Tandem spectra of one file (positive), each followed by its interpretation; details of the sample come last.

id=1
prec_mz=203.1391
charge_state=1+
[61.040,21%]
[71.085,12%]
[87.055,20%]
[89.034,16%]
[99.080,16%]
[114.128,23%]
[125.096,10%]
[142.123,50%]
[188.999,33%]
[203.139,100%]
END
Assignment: The ion is C9H19N2O3+. Eluted at 6.4 min.
Peak formulas, by exact mass: 71.085: C5H11+ loss of C4H8N2O3 | 87.055: C3H7N2O+ loss of C6H12O2 | 89.034: C2H5N2O2+ loss of C7H14O | 99.080: C6H11O+ loss of C3H8N2O2 | 114.128: C7H16N+ loss of C2H3NO3 | 125.096: C8H13O+ loss of CH6N2O2 | 142.123: C8H16NO+ loss of CH3NO2 | 203.139: precursor

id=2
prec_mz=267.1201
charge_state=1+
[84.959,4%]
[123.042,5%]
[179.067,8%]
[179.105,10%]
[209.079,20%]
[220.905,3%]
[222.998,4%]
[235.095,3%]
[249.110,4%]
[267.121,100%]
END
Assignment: The ion is C12H20NaO5+. Eluted at 6.5 min.
Peak formulas, by exact mass: 123.042: C5H8NaO2+ loss of C7H12O3 | 179.067: C8H12NaO3+ loss of C4H8O2 | 179.105: C9H16NaO2+ loss of C3H4O3 | 209.079: C9H14NaO4+ loss of C3H6O | 249.110: C12H18NaO4+ loss of H2O | 267.121: precursor

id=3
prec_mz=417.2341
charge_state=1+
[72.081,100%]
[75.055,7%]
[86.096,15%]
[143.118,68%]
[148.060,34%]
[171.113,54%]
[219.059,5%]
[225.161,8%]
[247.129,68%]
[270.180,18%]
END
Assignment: Likely formula C18H32N4O7 ([M+H]+, ion C18H33N4O7+). Likely class: Polypeptides. Eluted at 6.6 min.
Candidates for C18H32N4O7 [M+H]+, with the chance of each: CC(C)CC(NC(=O)CN)C(=O)NC(C(=O)NC(CCC(=O)O)C(=O)O)C(C)C (in silico): 0.10 | CCC(C)C(NC(=O)CN)C(=O)NC(C(=O)NC(CCC(=O)O)C(=O)O)C(C)C (in silico): 0.03 | other: 0.87
Peak formulas, by exact mass: 72.081: C4H10N+ | 75.055: C2H7N2O+ | 86.096: C5H12N+ | 143.118: C7H15N2O+ | 148.060: C5H10NO4+ | 171.113: C8H15N2O2+ | 225.161: C12H21N2O2+ loss of C6H12N2O5 | 247.129: C10H19N2O5+ loss of C8H14N2O2 | 270.180: C13H24N3O3+ loss of C5H9NO4

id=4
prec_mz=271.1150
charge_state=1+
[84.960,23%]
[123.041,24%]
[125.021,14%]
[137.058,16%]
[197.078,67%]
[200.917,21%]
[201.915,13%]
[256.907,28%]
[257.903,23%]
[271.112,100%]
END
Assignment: No annotation. Eluted at 6.8 min.

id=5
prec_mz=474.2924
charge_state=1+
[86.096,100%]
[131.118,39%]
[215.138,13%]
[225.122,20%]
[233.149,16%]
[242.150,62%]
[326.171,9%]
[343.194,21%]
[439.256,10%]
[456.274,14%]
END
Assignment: Likely formula C21H39N5O7 ([M+H]+, ion C21H40N5O7+). Eluted at 6.9 min.
Peak formulas, by exact mass: 86.096: C5H12N+ | 131.118: C6H15N2O+ | 225.122: C11H17N2O3+ | 233.149: C10H21N2O4+ | 242.150: C11H20N3O3+ | 326.171: C15H24N3O5+ loss of C6H16N2O2

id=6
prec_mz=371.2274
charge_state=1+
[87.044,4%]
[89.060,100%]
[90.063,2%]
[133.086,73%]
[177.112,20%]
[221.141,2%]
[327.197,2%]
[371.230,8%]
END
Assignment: [M+H]+ of C16H34O9: Octaethylene glycol, OCCOCCOCCOCCOCCOCCOCCOCCO. Likely class: Organooxygen compounds. Eluted at 6.9 min.
Candidates for C16H34O9 [M+H]+, with the chance of each: Octaethylene glycol, OCCOCCOCCOCCOCCOCCOCCOCCO: 0.92 | other: 0.08
Peak formulas, by exact mass: 89.060: C4H9O2+ (*CCOCCO) | 133.086: C6H13O3+ (*CCOCCOCCO) | 177.112: C8H17O4+ (*CCOCCOCCOCCO) | 371.230: precursor

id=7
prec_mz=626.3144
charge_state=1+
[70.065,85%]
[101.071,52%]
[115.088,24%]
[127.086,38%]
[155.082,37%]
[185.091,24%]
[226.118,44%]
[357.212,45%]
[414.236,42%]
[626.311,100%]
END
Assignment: Likely formula C27H43N7O10 ([M+H]+, ion C27H44N7O10+). Likely class: Carboxylic acids and derivatives. Eluted at 7.0 min.
Peak formulas, by exact mass: 70.065: C4H8N+ | 101.071: C4H9N2O+ | 127.086: C6H11N2O+ | 155.082: C7H11N2O2+ | 185.091: C6H11N5O2+• | 226.118: C10H16N3O3+ | 357.212: C15H33O9+ | 626.311: precursor

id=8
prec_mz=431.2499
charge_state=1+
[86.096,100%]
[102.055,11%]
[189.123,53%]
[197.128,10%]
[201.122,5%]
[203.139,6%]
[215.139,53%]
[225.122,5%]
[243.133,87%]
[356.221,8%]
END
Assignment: Likely formula C19H34N4O7 ([M+H]+, ion C19H35N4O7+). Eluted at 7.0 min.
Peak formulas, by exact mass: 86.096: C5H12N+ | 102.055: C4H8NO2+ | 189.123: C8H17N2O3+ | 197.128: C10H17N2O2+ | 203.139: C9H19N2O3+ | 215.139: C10H19N2O3+ | 243.133: C11H19N2O4+ loss of C8H16N2O3

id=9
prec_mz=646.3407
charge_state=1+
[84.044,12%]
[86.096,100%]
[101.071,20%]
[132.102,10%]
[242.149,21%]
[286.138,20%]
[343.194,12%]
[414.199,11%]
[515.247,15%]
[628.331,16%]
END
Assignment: Likely formula C27H47N7O11 ([M+H]+, ion C27H48N7O11+). Eluted at 7.3 min.
Peak formulas, by exact mass: 84.044: C4H6NO+ | 86.096: C5H12N+ | 101.071: C4H9N2O+ | 132.102: C6H14NO2+ | 242.149: C9H18N6O2+• | 286.138: C10H18N6O4+• | 414.199: C17H28N5O7+ | 628.331: C27H46N7O10+ loss of H2O

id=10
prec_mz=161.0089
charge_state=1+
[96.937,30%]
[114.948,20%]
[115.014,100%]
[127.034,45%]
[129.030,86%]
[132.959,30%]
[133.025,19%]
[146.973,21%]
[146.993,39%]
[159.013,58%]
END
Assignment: No annotation. Eluted at 7.8 min.

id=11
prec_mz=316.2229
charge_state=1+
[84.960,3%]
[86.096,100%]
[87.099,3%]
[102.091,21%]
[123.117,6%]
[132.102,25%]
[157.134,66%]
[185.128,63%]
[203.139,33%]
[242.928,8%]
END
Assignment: Likely formula C15H29N3O4 ([M+H]+, ion C15H30N3O4+). Eluted at 7.9 min.
Candidates for C15H29N3O4 [M+H]+, with the chance of each: Leu-Ala-Leu, CC(C)CC(N)C(=O)NC(C)C(=O)NC(CC(C)C)C(=O)O: 0.13 | other: 0.87
Peak formulas, by exact mass: 86.096: C5H12N+ | 102.091: C5H12NO+ | 123.117: C9H15+ loss of C6H15N3O4 | 132.102: C6H14NO2+ loss of C9H16N2O2 | 157.134: C8H17N2O+ loss of C7H13NO3 | 185.128: C9H17N2O2+ loss of C6H13NO2 | 203.139: C9H19N2O3+ loss of C6H11NO

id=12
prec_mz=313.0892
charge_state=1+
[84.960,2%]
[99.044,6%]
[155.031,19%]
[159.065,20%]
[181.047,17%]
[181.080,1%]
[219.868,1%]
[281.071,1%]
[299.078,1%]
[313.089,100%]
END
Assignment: Likely formula C12H18O8 ([M+Na]+, ion C12H18NaO8+). Eluted at 8.4 min.
Candidates for C12H18O8 [M+Na]+, with the chance of each: COC(=O)CCC(=O)OCCOC(=O)CCC(=O)OC: 0.17 | 2-(2-acetyloxypropanoyloxy)ethyl 2-acetyloxypropanoate, CC(=O)OC(C)C(=O)OCCOC(=O)C(C)OC(C)=O: 0.11 | 2,3-diacetyloxypropyl 2-acetyloxypropanoate, CC(=O)OCC(COC(=O)C(C)OC(C)=O)OC(C)=O: 0.10 | 2-(3-acetyloxypropanoyloxy)ethyl 3-acetyloxypropanoate, CC(=O)OCCC(=O)OCCOC(=O)CCOC(C)=O: 0.09 | other: 0.53
Peak formulas, by exact mass: 99.044: C5H7O2+ | 155.031: C5H8NaO4+ loss of C7H10O4 | 159.065: C7H11O4+ loss of C5H7NaO4 | 181.047: C7H10NaO4+ loss of C5H8O4 | 313.089: precursor

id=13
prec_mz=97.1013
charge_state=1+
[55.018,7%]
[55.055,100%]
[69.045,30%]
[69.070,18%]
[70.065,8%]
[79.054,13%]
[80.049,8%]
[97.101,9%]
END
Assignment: The ion is C7H13+. Eluted at 9.0 min.
Peak formulas, by exact mass: 55.055: C4H7+ loss of C3H6 | 69.070: C5H9+ loss of C2H4 | 97.101: precursor

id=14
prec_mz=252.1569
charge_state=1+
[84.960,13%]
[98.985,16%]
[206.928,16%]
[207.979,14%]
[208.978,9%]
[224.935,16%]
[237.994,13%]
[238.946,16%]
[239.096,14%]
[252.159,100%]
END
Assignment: Unassigned. Eluted at 10.8 min.

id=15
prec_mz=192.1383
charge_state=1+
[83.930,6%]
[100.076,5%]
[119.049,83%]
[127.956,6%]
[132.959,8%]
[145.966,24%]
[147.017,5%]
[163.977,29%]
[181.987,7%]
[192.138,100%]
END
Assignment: The ion is C12H18NO+. Likely class: Benzene and substituted derivatives. Eluted at 11.1 min.
Peak formulas, by exact mass: 100.076: C5H10NO+ loss of C7H8 | 119.049: C8H7O+ loss of C4H11N | 192.138: precursor

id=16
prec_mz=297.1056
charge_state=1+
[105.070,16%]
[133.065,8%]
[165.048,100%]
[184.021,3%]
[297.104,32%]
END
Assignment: Tentative composition C17H17N2OS+. Eluted at 11.7 min.
Peak formulas, by exact mass: 105.070: C8H9+ loss of C9H8N2OS | 133.065: C9H9O+ loss of C8H8N2S | 165.048: C8H9N2S+ loss of C9H8O | 297.104: precursor

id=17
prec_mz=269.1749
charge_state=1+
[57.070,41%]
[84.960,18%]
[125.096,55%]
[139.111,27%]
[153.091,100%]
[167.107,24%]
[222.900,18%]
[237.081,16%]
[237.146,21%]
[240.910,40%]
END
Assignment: The ion is C15H25O4+. Eluted at 12.2 min.
Candidates for C15H24O4 [M+H]+, with the chance of each: CCC(C)(C)C(=O)OC12CCCCC1OC(=O)C2C: 0.16 | other: 0.84
Peak formulas, by exact mass: 57.070: C4H9+ | 125.096: C8H13O+ loss of C7H12O3 | 139.111: C9H15O+ loss of C6H10O3 | 153.091: C9H13O2+ loss of C6H12O2 | 167.107: C10H15O2+ loss of C5H10O2

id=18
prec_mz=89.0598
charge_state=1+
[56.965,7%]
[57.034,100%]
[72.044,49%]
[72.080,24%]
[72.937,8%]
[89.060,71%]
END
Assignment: Likely formula C4H8O2 ([M+H]+, ion C4H9O2+). Eluted at 12.4 min.
Candidates for C4H8O2 [M+H]+, with the chance of each: Methyl propionate, CCC(=O)OC: 0.39 | other: 0.61
Peak formulas, by exact mass: 57.034: C3H5O+ loss of CH4O | 89.060: precursor

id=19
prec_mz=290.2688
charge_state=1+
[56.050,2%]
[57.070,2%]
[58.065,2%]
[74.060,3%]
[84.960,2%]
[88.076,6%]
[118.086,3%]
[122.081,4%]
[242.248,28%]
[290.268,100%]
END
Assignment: The ion is C16H36NO3+. Likely class: Organonitrogen compounds. Eluted at 12.5 min.
Peak formulas, by exact mass: 56.050: C3H6N+ | 57.070: C4H9+ | 58.065: C3H8N+ | 74.060: C3H8NO+ | 88.076: C4H10NO+ | 118.086: C5H12NO2+ loss of C11H24O | 122.081: C4H12NO3+ loss of C12H24 | 242.248: C15H32NO+ loss of CH4O2 | 290.268: precursor

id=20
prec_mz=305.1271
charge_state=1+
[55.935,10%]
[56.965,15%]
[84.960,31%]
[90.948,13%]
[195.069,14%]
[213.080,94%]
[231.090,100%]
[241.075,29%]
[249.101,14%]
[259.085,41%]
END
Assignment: Unknown. Eluted at 12.6 min.

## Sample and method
Source: Mus musculus
MS platform: Q Exactive HF
Sample: material: pancreatic islets
Data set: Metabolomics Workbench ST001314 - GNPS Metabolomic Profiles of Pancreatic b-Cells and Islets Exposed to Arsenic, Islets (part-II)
